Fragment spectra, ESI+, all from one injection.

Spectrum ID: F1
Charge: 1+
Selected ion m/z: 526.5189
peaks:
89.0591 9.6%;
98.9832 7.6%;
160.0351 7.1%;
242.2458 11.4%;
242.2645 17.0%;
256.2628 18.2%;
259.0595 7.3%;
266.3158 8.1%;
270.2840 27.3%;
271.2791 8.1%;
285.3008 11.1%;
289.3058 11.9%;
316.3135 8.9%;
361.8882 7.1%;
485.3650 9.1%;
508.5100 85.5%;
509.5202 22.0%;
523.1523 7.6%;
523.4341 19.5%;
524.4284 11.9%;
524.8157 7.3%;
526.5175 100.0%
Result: Ion formula C33H68NO3+; adduct and structure open. Confidence 0.94. RT = 592 s.
Assigned peaks: 526.5175 = precursor; 508.5100 = C33H66NO2+ (H2O lost); 256.2628 = C16H34NO+; 242.2458 = C15H32NO+

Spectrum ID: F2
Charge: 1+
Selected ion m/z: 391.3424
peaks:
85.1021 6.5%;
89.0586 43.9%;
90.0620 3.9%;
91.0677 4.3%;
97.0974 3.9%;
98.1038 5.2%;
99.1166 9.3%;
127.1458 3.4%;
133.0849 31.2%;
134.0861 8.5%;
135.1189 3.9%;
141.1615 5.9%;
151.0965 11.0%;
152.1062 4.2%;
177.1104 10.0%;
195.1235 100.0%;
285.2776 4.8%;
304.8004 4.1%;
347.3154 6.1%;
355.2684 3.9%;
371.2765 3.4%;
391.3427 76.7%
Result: Ion C22H47O5+, likely [M+H]+ of C22H46O5; structure open. Likely class: Organooxygen compounds. Confidence 0.96. RT = 447 s.
Candidates for C22H46O5 [M+H]+, with the chance of each: 2-[2-[2-(2-tetradecoxyethoxy)ethoxy]ethoxy]ethanol, CCCCCCCCCCCCCCOCCOCCOCCOCCO: 0.48; not listed: 0.52
Assigned peaks: 391.3427 = precursor; 347.3154 = C20H43O4+ (C2H4O lost); 285.2776 = C18H37O2+; 195.1235 = C8H19O5+; 151.0965 = C6H15O4+; 99.1166 = C7H15+

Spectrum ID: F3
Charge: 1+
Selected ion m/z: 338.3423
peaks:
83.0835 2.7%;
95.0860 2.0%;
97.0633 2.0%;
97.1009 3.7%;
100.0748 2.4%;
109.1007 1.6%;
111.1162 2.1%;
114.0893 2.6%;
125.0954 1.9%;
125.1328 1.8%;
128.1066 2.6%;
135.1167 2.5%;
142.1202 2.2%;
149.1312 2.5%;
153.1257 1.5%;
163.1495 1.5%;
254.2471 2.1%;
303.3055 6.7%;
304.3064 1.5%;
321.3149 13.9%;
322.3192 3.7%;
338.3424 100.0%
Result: Ion C22H44NO+, likely [M+H]+ of C22H43NO; structure open. Likely class: Fatty Acyls. Confidence 0.97. RT = 506 s.
Assigned peaks: 338.3424 = precursor; 321.3149 = C22H41O+ (NH3 lost); 303.3055 = C22H39+ (H2O + NH3 lost); 254.2471 = C16H32NO+ (C6H12 lost); 149.1312 = C11H17+; 135.1167 = C10H15+; 128.1066 = C7H14NO+; 125.1328 = C9H17+; 125.0954 = C8H13O+; 111.1162 = C8H15+; 109.1007 = C8H13+; 100.0748 = C5H10NO+; 97.1009 = C7H13+; 95.0860 = C7H11+

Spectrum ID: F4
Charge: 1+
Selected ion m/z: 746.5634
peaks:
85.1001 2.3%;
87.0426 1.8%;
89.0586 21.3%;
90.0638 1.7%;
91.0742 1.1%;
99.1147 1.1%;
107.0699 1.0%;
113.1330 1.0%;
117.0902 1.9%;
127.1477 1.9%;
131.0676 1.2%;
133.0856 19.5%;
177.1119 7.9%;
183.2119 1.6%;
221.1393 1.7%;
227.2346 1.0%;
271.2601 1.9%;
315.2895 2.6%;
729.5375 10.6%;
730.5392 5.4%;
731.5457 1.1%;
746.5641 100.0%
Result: Ion C37H80NO13+, likely [M+NH4]+ of C37H76O13; structure open. Likely class: Organooxygen compounds. Confidence 0.95. RT = 418 s.
Candidates for C37H76O13 [M+NH4]+, with the chance of each: CCCCCCCCCCCCCOCCOCCOCCOCCOCCOCCOCCOCCOCCOCCOCCOCCO: 0.34; CC(C)CCCCCCCCCCOCCOCCOCCOCCOCCOCCOCCOCCOCCOCCOCCOCCO: 0.06; not listed: 0.60
Assigned peaks: 746.5641 = precursor; 729.5375 = C37H77O13+ (NH3 lost); 315.2895 = C19H39O3+; 221.1393 = C10H21O5+; 177.1119 = C8H17O4+; 133.0856 = C6H13O3+; 127.1477 = C9H19+; 117.0902 = C6H13O2+; 113.1330 = C8H17+; 107.0699 = C4H11O3+; 91.0742 = C4H11O2+; 89.0586 = C4H9O2+; 85.1001 = C6H13+

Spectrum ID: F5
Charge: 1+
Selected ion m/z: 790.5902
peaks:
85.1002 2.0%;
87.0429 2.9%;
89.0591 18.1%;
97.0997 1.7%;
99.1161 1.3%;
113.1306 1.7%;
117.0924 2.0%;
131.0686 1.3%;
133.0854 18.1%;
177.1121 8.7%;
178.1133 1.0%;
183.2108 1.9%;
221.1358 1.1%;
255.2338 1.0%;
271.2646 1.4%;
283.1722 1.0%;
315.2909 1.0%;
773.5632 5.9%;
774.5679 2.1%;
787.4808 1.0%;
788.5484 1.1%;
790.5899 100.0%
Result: Ion C39H84NO14+, likely [M+NH4]+ of C39H80O14; structure open. Likely class: Organooxygen compounds. Confidence 0.90. RT = 417 s.
Candidates for C39H80O14 [M+NH4]+, with the chance of each: CCCCCCCCCCCCCOCCOCCOCCOCCOCCOCCOCCOCCOCCOCCOCCOCCOCCO: 0.37; CC(C)CCCCCCCCCCOCCOCCOCCOCCOCCOCCOCCOCCOCCOCCOCCOCCOCCO: 0.06; not listed: 0.57
Assigned peaks: 790.5899 = precursor; 773.5632 = C39H81O14+ (NH3 lost); 183.2108 = C13H27+; 177.1121 = C8H17O4+; 133.0854 = C6H13O3+; 99.1161 = C7H15+; 89.0591 = C4H9O2+; 87.0429 = C4H7O2+; 85.1002 = C6H13+

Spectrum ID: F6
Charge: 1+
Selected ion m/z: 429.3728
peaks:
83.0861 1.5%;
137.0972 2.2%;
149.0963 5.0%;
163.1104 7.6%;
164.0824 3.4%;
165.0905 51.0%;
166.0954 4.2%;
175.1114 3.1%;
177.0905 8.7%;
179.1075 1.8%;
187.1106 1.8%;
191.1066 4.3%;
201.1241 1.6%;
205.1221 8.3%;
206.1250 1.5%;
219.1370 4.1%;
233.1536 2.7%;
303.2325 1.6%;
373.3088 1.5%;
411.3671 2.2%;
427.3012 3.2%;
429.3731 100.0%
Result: Ion formula C29H49O2+; adduct and structure open. Likely class: Prenol lipids. Confidence 0.99. RT = 587 s.
Candidates, with the chance of each: Cc1c(C)c2c(c(C)c1O)C=CC(C)(CCCC(C)CCCC(C)CCCC(C)C)O2 as [M+H]+: 0.12; Tocopherylquinone, CC1=C(C)C(=O)C(CCC(C)(O)CCCC(C)CCCC(C)CCCC(C)C)=C(C)C1=O as [M+H-H2O]+: 0.09; Cc1c(C)c2c(c(C)c1O)CCC(C)(CCCC(C)CCCC(C)CCCC(C)(C)O)O2 as [M+H-H2O]+: 0.04; 13-hydroxy-alpha-tocopherol, Cc1c(C)c2c(c(C)c1O)CCC(C)(CCCC(C)CCCC(C)CCCC(C)CO)O2 as [M+H-H2O]+: 0.03; not listed: 0.72
Assigned peaks: 429.3731 = precursor; 233.1536 = C15H21O2+; 219.1370 = C14H19O2+; 205.1221 = C13H17O2+; 191.1066 = C12H15O2+; 177.0905 = C11H13O2+; 175.1114 = C12H15O+; 165.0905 = C10H13O2+; 163.1104 = C11H15O+; 149.0963 = C10H13O+

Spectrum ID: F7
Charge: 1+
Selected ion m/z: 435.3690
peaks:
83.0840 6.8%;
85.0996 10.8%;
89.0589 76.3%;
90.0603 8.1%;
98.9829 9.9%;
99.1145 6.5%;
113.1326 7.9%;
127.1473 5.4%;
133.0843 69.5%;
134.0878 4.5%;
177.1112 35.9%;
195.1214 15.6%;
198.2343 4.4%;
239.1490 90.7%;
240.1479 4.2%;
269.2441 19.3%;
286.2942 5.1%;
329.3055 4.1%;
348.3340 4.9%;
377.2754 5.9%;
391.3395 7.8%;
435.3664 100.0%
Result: Ion C24H51O6+, likely [M+H]+ of C24H50O6; structure open. Likely class: Organooxygen compounds. Confidence 0.95. RT = 444 s.
Candidates for C24H50O6 [M+H]+, with the chance of each: CCCCCCCCCCCCCCOCCOCCOCCOCCOCCO: 0.47; not listed: 0.53
Assigned peaks: 435.3664 = precursor; 391.3395 = C22H47O5+ (C2H4O lost); 329.3055 = C20H41O3+; 239.1490 = C10H23O6+; 195.1214 = C8H19O5+; 127.1473 = C9H19+; 113.1326 = C8H17+

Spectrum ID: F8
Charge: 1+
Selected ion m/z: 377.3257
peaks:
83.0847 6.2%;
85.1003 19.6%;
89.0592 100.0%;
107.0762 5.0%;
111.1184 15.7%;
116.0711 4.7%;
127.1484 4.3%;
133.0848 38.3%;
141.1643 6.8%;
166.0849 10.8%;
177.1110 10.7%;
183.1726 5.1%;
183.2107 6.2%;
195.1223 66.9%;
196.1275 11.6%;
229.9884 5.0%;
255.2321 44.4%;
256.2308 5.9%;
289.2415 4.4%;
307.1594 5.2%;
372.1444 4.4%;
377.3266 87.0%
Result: Ion C21H45O5+, likely [M+H]+ of C21H44O5; structure open. Likely class: Organooxygen compounds. Confidence 0.95. RT = 425 s.
Candidates for C21H44O5 [M+H]+, with the chance of each: 2-[2-[2-(2-tridecoxyethoxy)ethoxy]ethoxy]ethanol, CCCCCCCCCCCCCOCCOCCOCCOCCO: 0.48; not listed: 0.52
Assigned peaks: 377.3266 = precursor; 195.1223 = C8H19O5+; 183.2107 = C13H27+; 141.1643 = C10H21+; 127.1484 = C9H19+; 85.1003 = C6H13+; 83.0847 = C6H11+

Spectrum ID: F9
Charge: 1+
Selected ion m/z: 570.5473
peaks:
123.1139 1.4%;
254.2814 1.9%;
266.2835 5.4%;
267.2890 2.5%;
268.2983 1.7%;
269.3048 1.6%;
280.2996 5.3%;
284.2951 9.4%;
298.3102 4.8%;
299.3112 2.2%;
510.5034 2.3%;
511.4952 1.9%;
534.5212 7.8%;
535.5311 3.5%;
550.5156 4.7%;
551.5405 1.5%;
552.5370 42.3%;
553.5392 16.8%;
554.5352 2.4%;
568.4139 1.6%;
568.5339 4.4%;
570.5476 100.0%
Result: Lipid Cer 35:0;O3 (C35H71NO4, [M+H]+); chains and positions are not fixed. Confidence 0.94. RT = 584 s.
Assigned peaks: 570.5476 = precursor; 552.5370 = C35H70NO3+ (H2O lost); 534.5212 = C35H68NO2+ (2 H2O lost); 298.3102 = C19H40NO+; 284.2951 = C18H38NO+; 280.2996 = C19H38N+; 268.2983 = C18H38N+; 266.2835 = C18H36N+

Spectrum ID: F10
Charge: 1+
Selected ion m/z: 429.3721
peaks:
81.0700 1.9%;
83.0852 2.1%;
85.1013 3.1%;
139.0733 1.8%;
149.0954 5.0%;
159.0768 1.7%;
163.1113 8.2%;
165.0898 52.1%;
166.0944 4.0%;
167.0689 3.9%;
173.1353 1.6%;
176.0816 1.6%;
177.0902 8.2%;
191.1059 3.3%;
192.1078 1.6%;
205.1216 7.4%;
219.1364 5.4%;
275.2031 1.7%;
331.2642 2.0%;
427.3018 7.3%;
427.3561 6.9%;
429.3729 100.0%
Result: Ion formula C29H49O2+; adduct and structure open. Likely class: Prenol lipids. Confidence 0.98. RT = 562 s.
Candidates for C29H48O2 [M+H]+, with the chance of each: Cc1c(C)c2c(c(C)c1O)CCC(C)(C=CCC(C)CCCC(C)CCCC(C)C)O2: 0.26; not listed: 0.74
Assigned peaks: 429.3729 = precursor; 219.1364 = C14H19O2+; 205.1216 = C13H17O2+; 191.1059 = C12H15O2+; 177.0902 = C11H13O2+; 165.0898 = C10H13O2+; 163.1113 = C11H15O+; 149.0954 = C10H13O+; 85.1013 = C6H13+

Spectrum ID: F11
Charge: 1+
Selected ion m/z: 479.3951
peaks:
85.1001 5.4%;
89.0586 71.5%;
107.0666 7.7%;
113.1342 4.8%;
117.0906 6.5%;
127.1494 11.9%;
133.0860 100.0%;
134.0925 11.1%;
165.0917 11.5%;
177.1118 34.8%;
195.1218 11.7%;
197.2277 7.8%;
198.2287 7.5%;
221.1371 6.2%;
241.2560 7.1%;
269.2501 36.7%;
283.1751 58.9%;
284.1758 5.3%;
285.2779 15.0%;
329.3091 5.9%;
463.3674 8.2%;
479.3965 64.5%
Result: Ion C26H55O7+, likely [M+H]+ of C26H54O7; structure open. Likely class: Organooxygen compounds. Confidence 0.94. RT = 442 s.
Candidates for C26H54O7 [M+H]+, with the chance of each: 3,6,9,12,15,18-Hexaoxadotriacontan-1-ol, CCCCCCCCCCCCCCOCCOCCOCCOCCOCCOCCO: 0.47; not listed: 0.53
Assigned peaks: 479.3965 = precursor; 285.2779 = C18H37O2+; 283.1751 = C12H27O7+; 195.1218 = C8H19O5+; 165.0917 = C10H13O2+; 117.0906 = C6H13O2+; 85.1001 = C6H13+

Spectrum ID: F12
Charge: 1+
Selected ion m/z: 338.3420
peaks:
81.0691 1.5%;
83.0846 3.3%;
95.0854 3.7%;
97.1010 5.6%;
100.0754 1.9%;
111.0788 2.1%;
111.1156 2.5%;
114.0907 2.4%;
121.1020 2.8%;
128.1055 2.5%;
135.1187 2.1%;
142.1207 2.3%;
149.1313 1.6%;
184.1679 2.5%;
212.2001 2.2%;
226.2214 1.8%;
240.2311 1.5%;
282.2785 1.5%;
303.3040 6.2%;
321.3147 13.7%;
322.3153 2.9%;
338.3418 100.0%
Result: Ion C22H44NO+, likely [M+H]+ of C22H43NO; structure open. Likely class: Fatty Acyls. Confidence 0.97. RT = 507 s.
Assigned peaks: 338.3418 = precursor; 321.3147 = C22H41O+ (NH3 lost); 303.3040 = C22H39+ (H2O + NH3 lost); 282.2785 = C18H36NO+ (C4H8 lost); 240.2311 = C15H30NO+ (C7H14 lost); 212.2001 = C13H26NO+; 149.1313 = C11H17+; 114.0907 = C6H12NO+; 111.1156 = C8H15+; 100.0754 = C5H10NO+; 97.1010 = C7H13+; 95.0854 = C7H11+; 83.0846 = C6H11+; 81.0691 = C6H9+

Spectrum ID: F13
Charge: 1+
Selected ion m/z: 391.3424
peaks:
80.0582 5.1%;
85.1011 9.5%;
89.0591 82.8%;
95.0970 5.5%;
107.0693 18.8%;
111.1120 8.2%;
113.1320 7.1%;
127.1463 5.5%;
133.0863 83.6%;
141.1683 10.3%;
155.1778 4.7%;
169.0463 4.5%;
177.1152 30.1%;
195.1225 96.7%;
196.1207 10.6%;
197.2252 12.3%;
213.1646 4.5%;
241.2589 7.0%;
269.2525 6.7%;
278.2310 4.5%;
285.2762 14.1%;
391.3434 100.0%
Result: Ion C22H47O5+, likely [M+H]+ of C22H46O5; structure open. Likely class: Organooxygen compounds. Confidence 0.97. RT = 446 s.
Candidates for C22H46O5 [M+H]+, with the chance of each: 2-[2-[2-(2-tetradecoxyethoxy)ethoxy]ethoxy]ethanol, CCCCCCCCCCCCCCOCCOCCOCCOCCO: 0.48; not listed: 0.52
Assigned peaks: 391.3434 = precursor; 197.2252 = C14H29+; 195.1225 = C8H19O5+; 113.1320 = C8H17+; 107.0693 = C4H11O3+; 85.1011 = C6H13+

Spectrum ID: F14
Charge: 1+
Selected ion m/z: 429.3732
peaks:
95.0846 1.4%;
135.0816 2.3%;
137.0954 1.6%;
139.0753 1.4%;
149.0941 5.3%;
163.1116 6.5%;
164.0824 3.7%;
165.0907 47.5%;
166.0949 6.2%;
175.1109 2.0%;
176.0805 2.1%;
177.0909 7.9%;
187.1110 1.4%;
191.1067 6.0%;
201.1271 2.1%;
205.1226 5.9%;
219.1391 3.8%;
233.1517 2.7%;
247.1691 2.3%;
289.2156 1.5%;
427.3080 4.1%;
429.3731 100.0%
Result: Ion formula C29H49O2+; adduct and structure open. Confidence 0.99. RT = 585 s.
Candidates, with the chance of each: Cc1c(C)c2c(c(C)c1O)C=CC(C)(CCCC(C)CCCC(C)CCCC(C)C)O2 as [M+H]+: 0.12; Tocopherylquinone, CC1=C(C)C(=O)C(CCC(C)(O)CCCC(C)CCCC(C)CCCC(C)C)=C(C)C1=O as [M+H-H2O]+: 0.09; Cc1c(C)c2c(c(C)c1O)CCC(C)(CCCC(C)CCCC(C)CCCC(C)(C)O)O2 as [M+H-H2O]+: 0.04; 13-hydroxy-alpha-tocopherol, Cc1c(C)c2c(c(C)c1O)CCC(C)(CCCC(C)CCCC(C)CCCC(C)CO)O2 as [M+H-H2O]+: 0.03; not listed: 0.72
Assigned peaks: 429.3731 = precursor; 247.1691 = C16H23O2+; 233.1517 = C15H21O2+; 205.1226 = C13H17O2+; 201.1271 = C14H17O+; 191.1067 = C12H15O2+; 177.0909 = C11H13O2+; 175.1109 = C12H15O+; 165.0907 = C10H13O2+; 163.1116 = C11H15O+

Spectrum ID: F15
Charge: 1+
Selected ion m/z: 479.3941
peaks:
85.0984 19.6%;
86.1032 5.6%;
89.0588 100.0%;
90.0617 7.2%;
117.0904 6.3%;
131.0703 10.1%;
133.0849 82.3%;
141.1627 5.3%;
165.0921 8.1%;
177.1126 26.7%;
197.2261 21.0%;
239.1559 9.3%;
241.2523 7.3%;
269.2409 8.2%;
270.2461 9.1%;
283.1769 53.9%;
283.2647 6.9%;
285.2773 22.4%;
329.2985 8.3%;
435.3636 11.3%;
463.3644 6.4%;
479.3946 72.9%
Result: Ion C26H55O7+, likely [M+H]+ of C26H54O7; structure open. Likely class: Organooxygen compounds. Confidence 0.94. RT = 445 s.
Candidates for C26H54O7 [M+H]+, with the chance of each: 3,6,9,12,15,18-Hexaoxadotriacontan-1-ol, CCCCCCCCCCCCCCOCCOCCOCCOCCOCCOCCO: 0.47; not listed: 0.53
Assigned peaks: 479.3946 = precursor; 463.3644 = C25H51O7+ (CH4 lost); 285.2773 = C18H37O2+; 241.2523 = C16H33O+; 197.2261 = C14H29+; 141.1627 = C10H21+; 131.0703 = C6H11O3+; 117.0904 = C6H13O2+

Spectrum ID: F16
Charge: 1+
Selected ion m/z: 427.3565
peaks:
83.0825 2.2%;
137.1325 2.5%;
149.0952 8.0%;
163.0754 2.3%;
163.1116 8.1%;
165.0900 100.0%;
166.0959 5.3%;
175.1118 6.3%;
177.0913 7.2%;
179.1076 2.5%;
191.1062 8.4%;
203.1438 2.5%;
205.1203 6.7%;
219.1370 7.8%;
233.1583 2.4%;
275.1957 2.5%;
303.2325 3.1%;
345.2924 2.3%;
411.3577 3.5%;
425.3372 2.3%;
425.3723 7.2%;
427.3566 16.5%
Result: Ion formula C29H47O2+; adduct and structure open. Likely class: Prenol lipids. Confidence 1.00. RT = 563 s.
Candidates for C29H46O2 [M+H]+, with the chance of each: CC(C)=CCCC(C)=CCCC(C)CCCC1(C)CCc2c(C)c(O)c(C)c(C)c2O1: 0.26; CC(C)=CCCC(C)=CCCC(C)=CCCC(C)CCc1c(C)c(O)c(C)c(C)c1O: 0.06; not listed: 0.68
Assigned peaks: 427.3566 = precursor; 219.1370 = C14H19O2+; 191.1062 = C12H15O2+; 177.0913 = C11H13O2+; 175.1118 = C12H15O+; 165.0900 = C10H13O2+; 163.1116 = C11H15O+; 149.0952 = C10H13O+

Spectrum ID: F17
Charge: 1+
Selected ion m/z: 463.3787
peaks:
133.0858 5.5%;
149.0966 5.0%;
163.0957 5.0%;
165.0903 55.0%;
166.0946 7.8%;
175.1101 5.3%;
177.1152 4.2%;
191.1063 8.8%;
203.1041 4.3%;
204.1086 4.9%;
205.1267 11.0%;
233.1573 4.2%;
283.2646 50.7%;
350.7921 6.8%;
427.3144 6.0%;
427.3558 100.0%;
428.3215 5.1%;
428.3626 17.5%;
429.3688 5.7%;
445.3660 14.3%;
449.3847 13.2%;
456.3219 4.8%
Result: Ion formula C29H51O4+; adduct and structure open. Confidence 0.97. RT = 455 s.
Assigned peaks: 445.3660 = C29H49O3+ (H2O lost); 428.3626 = C29H48O2+•; 427.3558 = C29H47O2+ (2 H2O lost); 191.1063 = C12H15O2+; 165.0903 = C10H13O2+; 163.0957 = C7H15O4+; 149.0966 = C10H13O+

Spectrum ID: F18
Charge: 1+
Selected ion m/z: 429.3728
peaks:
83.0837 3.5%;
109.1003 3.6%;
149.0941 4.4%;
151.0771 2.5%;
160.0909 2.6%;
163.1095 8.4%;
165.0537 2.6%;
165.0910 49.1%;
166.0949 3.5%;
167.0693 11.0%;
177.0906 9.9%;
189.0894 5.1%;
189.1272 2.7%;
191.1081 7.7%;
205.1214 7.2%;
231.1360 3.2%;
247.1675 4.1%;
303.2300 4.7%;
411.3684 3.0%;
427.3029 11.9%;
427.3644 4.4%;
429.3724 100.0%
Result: Ion formula C29H49O2+; adduct and structure open. Confidence 0.98. RT = 551 s.
Assigned peaks: 429.3724 = precursor; 303.2300 = C20H31O2+; 247.1675 = C16H23O2+; 231.1360 = C15H19O2+; 205.1214 = C13H17O2+; 189.1272 = C13H17O+; 189.0894 = C12H13O2+; 177.0906 = C11H13O2+; 165.0910 = C10H13O2+; 109.1003 = C8H13+

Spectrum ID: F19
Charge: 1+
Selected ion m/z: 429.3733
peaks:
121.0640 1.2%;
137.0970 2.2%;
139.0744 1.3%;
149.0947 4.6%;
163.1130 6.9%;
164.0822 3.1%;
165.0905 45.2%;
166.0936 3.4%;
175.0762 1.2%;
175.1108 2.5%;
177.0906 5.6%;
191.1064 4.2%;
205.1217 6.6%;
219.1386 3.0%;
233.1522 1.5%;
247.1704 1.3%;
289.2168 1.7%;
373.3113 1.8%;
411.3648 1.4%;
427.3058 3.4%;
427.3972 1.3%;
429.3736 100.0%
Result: Ion formula C29H49O2+; adduct and structure open. Likely class: Prenol lipids. Confidence 0.96. RT = 586 s.
Assigned peaks: 429.3736 = precursor; 219.1386 = C14H19O2+; 205.1217 = C13H17O2+; 191.1064 = C12H15O2+; 177.0906 = C11H13O2+; 175.1108 = C12H15O+; 165.0905 = C10H13O2+

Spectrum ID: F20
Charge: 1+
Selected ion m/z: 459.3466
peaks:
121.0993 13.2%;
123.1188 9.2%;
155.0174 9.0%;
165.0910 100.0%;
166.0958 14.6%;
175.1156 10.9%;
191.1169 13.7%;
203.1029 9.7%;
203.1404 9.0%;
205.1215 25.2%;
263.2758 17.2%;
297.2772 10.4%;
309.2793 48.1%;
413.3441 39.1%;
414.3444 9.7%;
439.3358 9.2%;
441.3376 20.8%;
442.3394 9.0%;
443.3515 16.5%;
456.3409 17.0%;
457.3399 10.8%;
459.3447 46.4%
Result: Ion formula C29H47O4+; adduct and structure open. Likely class: Prenol lipids. Confidence 0.99. RT = 470 s.
Assigned peaks: 441.3376 = C29H45O3+ (H2O lost); 309.2793 = C20H37O2+; 297.2772 = C19H37O2+; 205.1215 = C13H17O2+; 165.0910 = C10H13O2+

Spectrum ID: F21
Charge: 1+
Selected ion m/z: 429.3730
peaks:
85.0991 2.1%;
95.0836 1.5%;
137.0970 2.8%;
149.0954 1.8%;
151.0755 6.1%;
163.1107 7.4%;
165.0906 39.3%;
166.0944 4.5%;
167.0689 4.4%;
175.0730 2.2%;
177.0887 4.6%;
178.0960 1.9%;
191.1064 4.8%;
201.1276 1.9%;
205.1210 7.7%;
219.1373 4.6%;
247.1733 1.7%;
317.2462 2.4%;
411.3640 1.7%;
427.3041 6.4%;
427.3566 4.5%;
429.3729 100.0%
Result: Ion formula C29H49O2+; adduct and structure open. Likely class: Prenol lipids. Confidence 0.98. RT = 552 s.
Candidates for C29H48O2 [M+H]+, with the chance of each: Cc1c(C)c2c(c(C)c1O)CCC(C)(C=CCC(C)CCCC(C)CCCC(C)C)O2: 0.26; not listed: 0.74
Assigned peaks: 429.3729 = precursor; 317.2462 = C21H33O2+; 219.1373 = C14H19O2+; 205.1210 = C13H17O2+; 201.1276 = C14H17O+; 191.1064 = C12H15O2+; 165.0906 = C10H13O2+; 163.1107 = C11H15O+; 151.0755 = C9H11O2+; 149.0954 = C10H13O+

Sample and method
Species: Homo sapiens
Mass spectrometer: maXis
Study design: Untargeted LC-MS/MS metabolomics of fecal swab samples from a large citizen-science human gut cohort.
Sample metadata: material: feces; extract: 90% ethanol, resuspended in 50% methanol
Study: AmericanGut3K dataset
